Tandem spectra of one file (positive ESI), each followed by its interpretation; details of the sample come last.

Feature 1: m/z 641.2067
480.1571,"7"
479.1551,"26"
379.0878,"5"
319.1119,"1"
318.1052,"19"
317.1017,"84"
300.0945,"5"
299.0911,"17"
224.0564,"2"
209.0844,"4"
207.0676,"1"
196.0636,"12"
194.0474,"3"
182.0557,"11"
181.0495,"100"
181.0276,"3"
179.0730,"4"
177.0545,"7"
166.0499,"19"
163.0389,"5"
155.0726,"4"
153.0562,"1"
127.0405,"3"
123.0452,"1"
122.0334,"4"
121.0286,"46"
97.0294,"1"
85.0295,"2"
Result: Ion C29H37O16+, likely [M+H]+ of C29H36O16; structure open. It comes off at 144 s.

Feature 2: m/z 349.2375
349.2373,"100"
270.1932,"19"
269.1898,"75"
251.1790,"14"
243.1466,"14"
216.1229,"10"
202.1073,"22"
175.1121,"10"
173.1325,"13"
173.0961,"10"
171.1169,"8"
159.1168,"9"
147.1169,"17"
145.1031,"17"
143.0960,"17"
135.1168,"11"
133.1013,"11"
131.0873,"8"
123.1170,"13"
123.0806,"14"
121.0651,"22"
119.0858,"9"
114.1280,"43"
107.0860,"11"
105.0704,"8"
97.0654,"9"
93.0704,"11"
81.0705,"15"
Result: Main product ions: 269.1898 C19H25O+, 121.0651 C8H9O+. Ion C21H33O4+, likely [M+H]+ of C21H32O4; structure open. It comes off at 144 s.
Possible structures for C21H32O4 [M+H]+ (probability): CC(O)C1(O)CCC2C3CCC4=CC(=O)CCC4(C)C3C(O)CC21C: 0.16 | other: 0.84

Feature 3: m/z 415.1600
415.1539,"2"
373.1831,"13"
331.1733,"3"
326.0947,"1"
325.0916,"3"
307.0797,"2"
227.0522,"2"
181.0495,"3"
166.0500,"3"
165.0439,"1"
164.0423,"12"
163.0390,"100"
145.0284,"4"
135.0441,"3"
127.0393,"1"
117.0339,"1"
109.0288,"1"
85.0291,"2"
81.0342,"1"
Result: Assigned ions: 163.0390 C9H7O3+, 145.0284 C9H5O2+. Ion C19H27O10+, likely [M+H]+ of C19H26O10; structure open. Class: Fatty Acyls. It comes off at 146 s.

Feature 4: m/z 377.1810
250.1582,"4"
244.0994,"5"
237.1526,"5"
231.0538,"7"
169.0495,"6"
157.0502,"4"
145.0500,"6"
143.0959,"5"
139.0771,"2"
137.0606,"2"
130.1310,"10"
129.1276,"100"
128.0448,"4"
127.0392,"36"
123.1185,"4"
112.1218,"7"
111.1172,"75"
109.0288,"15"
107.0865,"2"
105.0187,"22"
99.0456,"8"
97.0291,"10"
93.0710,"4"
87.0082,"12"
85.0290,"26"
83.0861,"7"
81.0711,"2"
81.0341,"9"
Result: Ion formula C17H29O9+; adduct and structure open. Another ion of the same compound would help confirm this. It comes off at 148 s.

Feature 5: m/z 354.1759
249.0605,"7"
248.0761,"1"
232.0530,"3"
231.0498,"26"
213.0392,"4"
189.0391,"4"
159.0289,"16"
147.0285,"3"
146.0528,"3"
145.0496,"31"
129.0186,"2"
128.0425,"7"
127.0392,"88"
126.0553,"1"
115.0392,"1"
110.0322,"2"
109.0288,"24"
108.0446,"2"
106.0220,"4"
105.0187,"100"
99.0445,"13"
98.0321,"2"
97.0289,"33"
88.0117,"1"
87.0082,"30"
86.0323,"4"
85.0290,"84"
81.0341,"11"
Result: Ion C14H28NO9+, likely [M+NH4]+ of C14H24O9; structure open. It comes off at 149 s.
Possible structures for C14H24O9 [M+NH4]+ (probability): CC(C)CCOC1OC(COC(=O)CC(=O)O)C(O)C(O)C1O (in silico): 0.07 | CCCCCOC1OC(COC(=O)CC(=O)O)C(O)C(O)C1O (in silico): 0.05 | other: 0.88

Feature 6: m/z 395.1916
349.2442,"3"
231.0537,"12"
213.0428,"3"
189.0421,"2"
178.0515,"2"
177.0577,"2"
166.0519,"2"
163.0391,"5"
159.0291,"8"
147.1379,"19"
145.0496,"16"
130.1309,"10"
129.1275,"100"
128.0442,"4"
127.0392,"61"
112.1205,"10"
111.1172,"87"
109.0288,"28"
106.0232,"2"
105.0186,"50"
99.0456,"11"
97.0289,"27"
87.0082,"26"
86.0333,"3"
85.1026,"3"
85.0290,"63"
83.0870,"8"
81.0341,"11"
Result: Ion C17H31O10+, likely [M+H]+ of C17H30O10; structure open. It comes off at 149 s.

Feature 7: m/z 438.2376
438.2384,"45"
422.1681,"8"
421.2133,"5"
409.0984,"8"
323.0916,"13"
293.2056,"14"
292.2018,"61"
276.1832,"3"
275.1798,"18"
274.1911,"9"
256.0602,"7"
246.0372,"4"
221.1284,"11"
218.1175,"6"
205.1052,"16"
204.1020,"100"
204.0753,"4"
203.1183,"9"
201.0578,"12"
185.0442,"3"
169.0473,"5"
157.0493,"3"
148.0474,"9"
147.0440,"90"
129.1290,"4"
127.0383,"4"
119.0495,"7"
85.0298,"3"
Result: Losses: C9H6O2 (a coumaroyl unit) to 292.2018. Characteristic ions: 147.0440 coumaroyl acylium. Formula C25H31N3O4, ion [M+H]+. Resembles Dicoumaroyl Spermidine (O=C(C=Cc1ccc(O)cc1)NCCCCNCCCNC(=O)C=Cc1ccc(O)cc1) but not peak for peak; possibly an isomer. It comes off at 150 s.

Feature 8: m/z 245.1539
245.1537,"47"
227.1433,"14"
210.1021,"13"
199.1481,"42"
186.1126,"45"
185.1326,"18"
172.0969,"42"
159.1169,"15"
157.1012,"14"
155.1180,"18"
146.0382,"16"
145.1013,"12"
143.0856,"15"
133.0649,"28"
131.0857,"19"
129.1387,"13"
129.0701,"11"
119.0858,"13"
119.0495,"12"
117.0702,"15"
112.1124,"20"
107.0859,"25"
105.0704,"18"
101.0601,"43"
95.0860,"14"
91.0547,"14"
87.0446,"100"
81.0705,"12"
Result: Ion formula C16H21O2+; adduct and structure open. It comes off at 150 s.

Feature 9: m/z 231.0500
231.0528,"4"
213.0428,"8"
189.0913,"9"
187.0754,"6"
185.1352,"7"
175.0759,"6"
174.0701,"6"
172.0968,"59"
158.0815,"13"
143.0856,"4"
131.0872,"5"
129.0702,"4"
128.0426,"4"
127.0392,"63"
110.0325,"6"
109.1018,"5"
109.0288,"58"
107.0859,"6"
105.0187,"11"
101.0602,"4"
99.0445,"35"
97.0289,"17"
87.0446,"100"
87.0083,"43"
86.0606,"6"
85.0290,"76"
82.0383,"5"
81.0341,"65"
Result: Best ion formula, uncertain: C9H11O7+. Co-elutes with scan 5, which gives this ion as a fragment: possibly formed in the source. It comes off at 151 s.

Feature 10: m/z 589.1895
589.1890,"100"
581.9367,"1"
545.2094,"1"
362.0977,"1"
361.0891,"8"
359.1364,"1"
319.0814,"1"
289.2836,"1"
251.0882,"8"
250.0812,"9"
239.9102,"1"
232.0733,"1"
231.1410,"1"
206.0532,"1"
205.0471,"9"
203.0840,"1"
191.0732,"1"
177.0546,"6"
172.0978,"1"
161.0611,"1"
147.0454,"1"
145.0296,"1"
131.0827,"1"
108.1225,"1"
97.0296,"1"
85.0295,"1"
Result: Main product ions: 361.0891 C16H18NaO8+, 251.0882 C11H16NaO5+, 205.0471 C9H10NaO4+, 177.0546 C10H9O3+. Ion C27H34NaO13+, likely [M+Na]+ of C27H34O13; structure open. It comes off at 152 s.
Possible structures for C27H34O13 [M+Na]+ (probability): COc1cc(C=CC(=O)OCC2OC(Oc3c(OC)cc(CC(O)CO)cc3OC)C(O)C(O)C2O)ccc1O (in silico): 0.14 | other: 0.86

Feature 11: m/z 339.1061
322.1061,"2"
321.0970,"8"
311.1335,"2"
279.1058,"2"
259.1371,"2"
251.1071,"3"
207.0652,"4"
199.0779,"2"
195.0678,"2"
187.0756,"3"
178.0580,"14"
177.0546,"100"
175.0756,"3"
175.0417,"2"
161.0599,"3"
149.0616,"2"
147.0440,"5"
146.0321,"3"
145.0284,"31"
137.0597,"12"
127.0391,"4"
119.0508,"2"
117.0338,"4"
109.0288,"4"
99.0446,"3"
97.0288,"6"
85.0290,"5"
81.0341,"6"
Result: Ion formula C16H19O8+; adduct and structure open. It comes off at 153 s.

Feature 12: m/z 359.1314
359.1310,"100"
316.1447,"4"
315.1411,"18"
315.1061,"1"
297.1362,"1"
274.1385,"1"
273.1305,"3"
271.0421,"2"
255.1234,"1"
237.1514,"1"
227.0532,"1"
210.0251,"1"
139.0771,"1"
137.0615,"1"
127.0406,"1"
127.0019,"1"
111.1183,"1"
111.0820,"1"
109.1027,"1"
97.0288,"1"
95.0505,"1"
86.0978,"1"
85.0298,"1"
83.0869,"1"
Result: Ion C14H24NaO9+, likely [M+Na]+ of C14H24O9; structure open. Class: Fatty Acyls. It comes off at 153 s.

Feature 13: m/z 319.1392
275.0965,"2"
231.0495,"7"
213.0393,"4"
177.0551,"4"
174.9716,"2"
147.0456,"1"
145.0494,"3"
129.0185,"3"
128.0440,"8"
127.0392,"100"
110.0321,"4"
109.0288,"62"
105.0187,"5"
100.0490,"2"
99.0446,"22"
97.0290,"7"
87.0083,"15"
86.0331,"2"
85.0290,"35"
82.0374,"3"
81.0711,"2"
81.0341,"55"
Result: Ion formula C14H23O8+; adduct and structure open. It comes off at 153 s.

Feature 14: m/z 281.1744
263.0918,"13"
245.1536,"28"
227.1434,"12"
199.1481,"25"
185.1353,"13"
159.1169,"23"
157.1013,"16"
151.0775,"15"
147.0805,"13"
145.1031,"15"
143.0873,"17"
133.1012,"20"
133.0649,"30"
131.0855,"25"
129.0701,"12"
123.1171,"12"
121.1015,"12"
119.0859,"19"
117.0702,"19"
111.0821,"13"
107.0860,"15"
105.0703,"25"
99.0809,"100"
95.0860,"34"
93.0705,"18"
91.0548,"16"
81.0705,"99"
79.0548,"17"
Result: Assigned ions: 133.0649 C9H9O+, 99.0809 C6H11O+, 95.0860 C7H11+, 81.0705 C6H9+. Tentative: 12,15-dihydroxy-7-methyl-8-oxabicyclo[11.3.0]hexadeca-2,10-dien-9-one (C16H24O4, [M+H]+), CC1CCCC=CC2CC(O)CC2C(O)C=CC(=O)O1, or a close isomer. It comes off at 153 s.

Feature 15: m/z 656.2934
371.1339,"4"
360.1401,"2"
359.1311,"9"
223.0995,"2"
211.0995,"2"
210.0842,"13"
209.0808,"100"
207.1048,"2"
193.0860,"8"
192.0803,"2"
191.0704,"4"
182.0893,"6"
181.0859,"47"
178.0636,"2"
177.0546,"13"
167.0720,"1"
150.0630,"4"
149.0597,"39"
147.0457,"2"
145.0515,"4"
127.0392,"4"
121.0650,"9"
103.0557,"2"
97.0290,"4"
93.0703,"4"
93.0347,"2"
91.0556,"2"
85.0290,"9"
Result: Ion C31H46NO14+, likely [M+NH4]+ of C31H42O14; structure open. It comes off at 154 s.

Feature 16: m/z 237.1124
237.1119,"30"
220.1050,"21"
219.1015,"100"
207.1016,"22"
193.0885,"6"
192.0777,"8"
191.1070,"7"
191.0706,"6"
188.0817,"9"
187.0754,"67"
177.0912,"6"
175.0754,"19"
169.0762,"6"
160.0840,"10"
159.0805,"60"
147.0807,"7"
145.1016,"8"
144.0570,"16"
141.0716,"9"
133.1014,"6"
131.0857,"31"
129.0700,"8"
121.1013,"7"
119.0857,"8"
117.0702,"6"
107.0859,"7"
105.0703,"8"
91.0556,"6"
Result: Fragments: 219.1015 C13H15O3+, 187.0754 C12H11O2+. Ion formula C13H17O4+; adduct and structure open. It comes off at 161 s.

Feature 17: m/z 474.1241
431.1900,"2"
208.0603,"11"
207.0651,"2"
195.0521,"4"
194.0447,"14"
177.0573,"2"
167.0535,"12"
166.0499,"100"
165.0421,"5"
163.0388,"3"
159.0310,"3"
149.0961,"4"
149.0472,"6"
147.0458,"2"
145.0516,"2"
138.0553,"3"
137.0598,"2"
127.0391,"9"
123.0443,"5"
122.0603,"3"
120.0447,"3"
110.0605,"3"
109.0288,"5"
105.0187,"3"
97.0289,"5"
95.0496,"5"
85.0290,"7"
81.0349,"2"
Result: Main product ions: 208.0603 C10H10NO4+, 194.0447 C9H8NO4+, 166.0499 C8H8NO3+, 127.0391 C6H7O3+, 109.0288 C6H5O2+, 85.0290 C4H5O2+. Ion formula C19H24NO13+; adduct and structure open. It comes off at 162 s.

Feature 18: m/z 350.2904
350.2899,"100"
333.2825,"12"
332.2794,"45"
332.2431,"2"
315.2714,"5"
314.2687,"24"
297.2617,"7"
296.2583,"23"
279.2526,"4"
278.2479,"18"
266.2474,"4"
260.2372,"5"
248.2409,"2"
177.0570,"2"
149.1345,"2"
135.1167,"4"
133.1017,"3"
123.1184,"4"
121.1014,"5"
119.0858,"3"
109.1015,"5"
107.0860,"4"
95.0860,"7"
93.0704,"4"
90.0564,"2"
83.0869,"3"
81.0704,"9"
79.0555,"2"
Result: Fragments: 332.2794 C18H38NO4+, 314.2687 C18H36NO3+, 296.2583 C18H34NO2+. Ion C18H40NO5+, likely [M+H]+ of C18H39NO5; structure open. It comes off at 163 s.

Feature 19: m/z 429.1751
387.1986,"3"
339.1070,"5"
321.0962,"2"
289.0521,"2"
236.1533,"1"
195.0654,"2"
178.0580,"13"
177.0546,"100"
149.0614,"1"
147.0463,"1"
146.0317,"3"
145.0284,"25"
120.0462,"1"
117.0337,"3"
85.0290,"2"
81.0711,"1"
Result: Ion C20H29O10+, likely [M+H]+ of C20H28O10; structure open. It comes off at 166 s.

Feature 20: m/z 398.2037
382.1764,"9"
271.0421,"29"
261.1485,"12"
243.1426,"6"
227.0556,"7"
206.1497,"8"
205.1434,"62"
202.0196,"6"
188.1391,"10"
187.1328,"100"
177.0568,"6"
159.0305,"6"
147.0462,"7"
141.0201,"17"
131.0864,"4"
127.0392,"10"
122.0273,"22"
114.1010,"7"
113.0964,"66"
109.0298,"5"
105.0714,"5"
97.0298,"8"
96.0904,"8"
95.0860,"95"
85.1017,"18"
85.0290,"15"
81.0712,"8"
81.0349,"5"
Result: Ion C16H32NO10+, likely [M+NH4]+ of C16H28O10; structure open. It comes off at 168 s.

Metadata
Species: Zea mays
Acquired on: Q-Exactive
This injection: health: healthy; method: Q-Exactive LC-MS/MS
Data set: 3D-Maize I
